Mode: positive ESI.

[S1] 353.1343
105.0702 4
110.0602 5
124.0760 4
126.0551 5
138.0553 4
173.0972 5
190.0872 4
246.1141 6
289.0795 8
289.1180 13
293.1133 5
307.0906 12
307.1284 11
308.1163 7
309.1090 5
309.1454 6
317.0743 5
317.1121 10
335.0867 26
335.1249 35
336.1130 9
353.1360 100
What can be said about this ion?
The ion is C16H21N2O7+. Observed at 1.3 min.
Peak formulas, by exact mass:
  105.0702: C8H9+
  110.0602: C6H8NO+
  124.0760: C7H10NO+
  126.0551: C6H8NO2+
  138.0553: C7H8NO2+
  173.0972: C12H13O+ (loss of C4H8N2O6)
  190.0872: C11H12NO2+ (loss of C5H9NO5)
  289.1180: C15H17N2O4+ (loss of CH2O2 + H2O)
  293.1133: C14H17N2O5+ (loss of C2H4O2)
  307.1284: C15H19N2O5+ (loss of CH2O2)
  309.1090: C14H17N2O6+ (loss of C2H4O)
  309.1454: C15H21N2O5+ (loss of CO2)
  335.1249: C16H19N2O6+ (loss of H2O)
  353.1360: C16H21N2O7+ (precursor)

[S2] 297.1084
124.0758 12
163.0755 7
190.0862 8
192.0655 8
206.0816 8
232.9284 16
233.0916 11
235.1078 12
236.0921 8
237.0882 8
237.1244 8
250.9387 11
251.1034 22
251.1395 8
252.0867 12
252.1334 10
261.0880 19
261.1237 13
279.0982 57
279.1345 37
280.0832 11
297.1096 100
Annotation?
The ion is C13H17N2O6+. Observed at 1.3 min.
Peak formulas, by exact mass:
  124.0758: C7H10NO+ (loss of C6H7NO5)
  163.0755: C10H11O2+ (loss of C3H6N2O4)
  190.0862: C11H12NO2+ (loss of C2H5NO4)
  192.0655: C10H10NO3+ (loss of C3H7NO3)
  206.0816: C11H12NO3+ (loss of C2H5NO3)
  233.0916: C12H13N2O3+ (loss of CH2O2 + H2O)
  235.1078: C12H15N2O3+ (loss of CH2O3)
  236.0921: C12H14NO4+ (loss of CH3NO2)
  251.1034: C12H15N2O4+ (loss of CH2O2)
  252.0867: C12H14NO5+ (loss of CH3NO)
  261.0880: C13H13N2O4+ (loss of 2 H2O)
  279.0982: C13H15N2O5+ (loss of H2O)
  297.1096: C13H17N2O6+ (precursor)

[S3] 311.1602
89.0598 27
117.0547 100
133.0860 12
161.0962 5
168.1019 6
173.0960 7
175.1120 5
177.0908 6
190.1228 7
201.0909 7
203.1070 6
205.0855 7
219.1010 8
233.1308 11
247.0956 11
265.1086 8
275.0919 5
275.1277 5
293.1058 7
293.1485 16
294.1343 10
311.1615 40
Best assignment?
The ion is C15H23N2O5+. Observed at 3.8 min.
Peak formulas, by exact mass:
  89.0598: C4H9O2+
  117.0547: C5H9O3+ (loss of C10H14N2O2)
  133.0860: C6H13O3+ (loss of C9H10N2O2)
  161.0962: C11H13O+ (loss of C4H10N2O4)
  168.1019: C9H14NO2+ (loss of C6H9NO3)
  173.0960: C12H13O+ (loss of C3H10N2O4)
  175.1120: C12H15O+ (loss of C3H8N2O4)
  177.0908: C11H13O2+ (loss of C4H10N2O3)
  190.1228: C12H16NO+ (loss of C3H7NO4)
  201.0909: C13H13O2+ (loss of C2H10N2O3)
  203.1070: C13H15O2+ (loss of C2H8N2O3)
  205.0855: C12H13O3+ (loss of C3H10N2O2)
  219.1010: C13H15O3+ (loss of C2H8N2O2)
  294.1343: C15H20NO5+ (loss of NH3)
  311.1615: C15H23N2O5+ (precursor)

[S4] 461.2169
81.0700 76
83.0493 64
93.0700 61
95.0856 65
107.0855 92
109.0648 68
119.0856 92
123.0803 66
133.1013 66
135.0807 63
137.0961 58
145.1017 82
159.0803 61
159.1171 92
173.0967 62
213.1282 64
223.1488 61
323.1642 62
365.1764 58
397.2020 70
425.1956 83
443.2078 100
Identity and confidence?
C25H33O8+; most likely C25H32O8 as [M+H]+. No structure assigned. Observed at 8.0 min.
Peak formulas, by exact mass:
  81.0700: C6H9+
  83.0493: C5H7O+
  93.0700: C7H9+
  95.0856: C7H11+
  107.0855: C8H11+
  109.0648: C7H9O+
  119.0856: C9H11+
  123.0803: C8H11O+
  133.1013: C10H13+
  135.0807: C9H11O+
  137.0961: C9H13O+
  145.1017: C11H13+
  159.0803: C11H11O+
  159.1171: C12H15+
  173.0967: C12H13O+
  213.1282: C15H17O+
  223.1488: C17H19+
  323.1642: C21H23O3+ (loss of C4H10O5)
  397.2020: C24H29O5+ (loss of CH2O2 + H2O)
  425.1956: C25H29O6+ (loss of 2 H2O)
  443.2078: C25H31O7+ (loss of H2O)

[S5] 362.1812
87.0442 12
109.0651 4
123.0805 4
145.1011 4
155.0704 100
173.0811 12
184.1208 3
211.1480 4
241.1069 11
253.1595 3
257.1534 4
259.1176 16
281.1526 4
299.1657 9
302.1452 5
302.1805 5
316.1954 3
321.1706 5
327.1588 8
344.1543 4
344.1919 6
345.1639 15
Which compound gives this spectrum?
C16H28NO8+; most likely C16H24O8 as [M+NH4]+. No structure assigned. Observed at 8.1 min.
Peak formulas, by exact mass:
  87.0442: C4H7O2+
  145.1011: C11H13+
  155.0704: C8H11O3+
  173.0811: C8H13O4+ (loss of C8H15NO4)
  241.1069: C12H17O5+ (loss of C4H11NO3)
  259.1176: C12H19O6+ (loss of C4H9NO2)
Candidates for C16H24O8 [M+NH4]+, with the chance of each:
  0.53 CC1CC(=O)OC(C)CC(=O)OC(C)CC(=O)OC(C)CC(=O)O1
  0.47 other

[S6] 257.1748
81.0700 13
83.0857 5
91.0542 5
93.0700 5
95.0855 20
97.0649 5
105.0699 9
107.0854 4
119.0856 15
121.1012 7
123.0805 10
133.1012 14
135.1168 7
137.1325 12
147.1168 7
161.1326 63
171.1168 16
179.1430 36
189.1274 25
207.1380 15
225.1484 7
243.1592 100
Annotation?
The ion is C14H25O4+. Observed at 9.6 min.
Peak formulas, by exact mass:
  81.0700: C6H9+ (loss of C8H16O4)
  83.0857: C6H11+ (loss of C8H14O4)
  91.0542: C7H7+ (loss of C7H18O4)
  93.0700: C7H9+ (loss of C7H16O4)
  95.0855: C7H11+ (loss of C7H14O4)
  97.0649: C6H9O+ (loss of C8H16O3)
  105.0699: C8H9+ (loss of C6H16O4)
  107.0854: C8H11+ (loss of C6H14O4)
  119.0856: C9H11+ (loss of C5H14O4)
  121.1012: C9H13+ (loss of C5H12O4)
  123.0805: C8H11O+ (loss of C6H14O3)
  133.1012: C10H13+ (loss of C4H12O4)
  135.1168: C10H15+ (loss of C4H10O4)
  137.1325: C10H17+ (loss of C4H8O4)
  147.1168: C11H15+ (loss of C3H10O4)
  161.1326: C12H17+ (loss of C2H8O4)
  171.1168: C13H15+ (loss of CH10O4)
  179.1430: C12H19O+ (loss of C2H6O3)
  189.1274: C13H17O+ (loss of CH8O3)
  207.1380: C13H19O2+ (loss of CH6O2)
  225.1484: C13H21O3+ (loss of CH4O)
  243.1592: C13H23O4+ (loss of CH2)

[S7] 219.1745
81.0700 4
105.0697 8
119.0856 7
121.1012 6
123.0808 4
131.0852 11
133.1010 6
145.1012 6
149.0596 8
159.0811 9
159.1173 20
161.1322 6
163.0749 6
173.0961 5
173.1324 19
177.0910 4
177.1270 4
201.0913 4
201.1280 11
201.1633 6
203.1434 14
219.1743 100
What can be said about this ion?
The ion is C15H23O+. Observed at 9.8 min.
Peak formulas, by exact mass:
  81.0700: C6H9+ (loss of C9H14O)
  105.0697: C8H9+ (loss of C7H14O)
  119.0856: C9H11+ (loss of C6H12O)
  121.1012: C9H13+ (loss of C6H10O)
  123.0808: C8H11O+ (loss of C7H12)
  131.0852: C10H11+ (loss of C5H12O)
  133.1010: C10H13+ (loss of C5H10O)
  145.1012: C11H13+ (loss of C4H10O)
  159.1173: C12H15+ (loss of C3H8O)
  161.1322: C12H17+ (loss of C3H6O)
  173.1324: C13H17+ (loss of C2H6O)
  177.1270: C12H17O+ (loss of C3H6)
  201.1633: C15H21+ (loss of H2O)
  203.1434: C14H19O+ (loss of CH4)
  219.1743: C15H23O+ (precursor)

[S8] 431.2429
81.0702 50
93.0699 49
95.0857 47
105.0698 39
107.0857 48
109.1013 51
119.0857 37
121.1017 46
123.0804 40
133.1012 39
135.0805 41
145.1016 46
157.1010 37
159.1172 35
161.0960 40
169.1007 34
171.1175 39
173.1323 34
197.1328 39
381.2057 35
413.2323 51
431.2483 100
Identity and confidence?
The ion is C25H35O6+. Observed at 9.9 min.
Peak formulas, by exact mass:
  81.0702: C6H9+
  93.0699: C7H9+
  95.0857: C7H11+
  105.0698: C8H9+
  107.0857: C8H11+
  109.1013: C8H13+
  119.0857: C9H11+
  121.1017: C9H13+
  123.0804: C8H11O+
  133.1012: C10H13+
  135.0805: C9H11O+
  145.1016: C11H13+
  157.1010: C12H13+
  159.1172: C12H15+
  161.0960: C11H13O+
  169.1007: C13H13+
  171.1175: C13H15+
  173.1323: C13H17+
  197.1328: C15H17+
  381.2057: C24H29O4+ (loss of CH6O2)
  413.2323: C25H33O5+ (loss of H2O)
  431.2483: C25H35O6+ (precursor)

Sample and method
Source given for the study: environmental samples
Acquired on: Q Exactive
Study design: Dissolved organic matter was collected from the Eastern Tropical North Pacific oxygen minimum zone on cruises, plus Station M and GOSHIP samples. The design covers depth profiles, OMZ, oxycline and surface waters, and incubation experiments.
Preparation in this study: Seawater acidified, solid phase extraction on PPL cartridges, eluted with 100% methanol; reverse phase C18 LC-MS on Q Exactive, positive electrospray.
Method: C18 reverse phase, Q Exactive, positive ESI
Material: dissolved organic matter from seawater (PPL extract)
Extract: solid phase extraction (PPL), methanol
Data set: Lab ETNP 2017 and 2018
Accession: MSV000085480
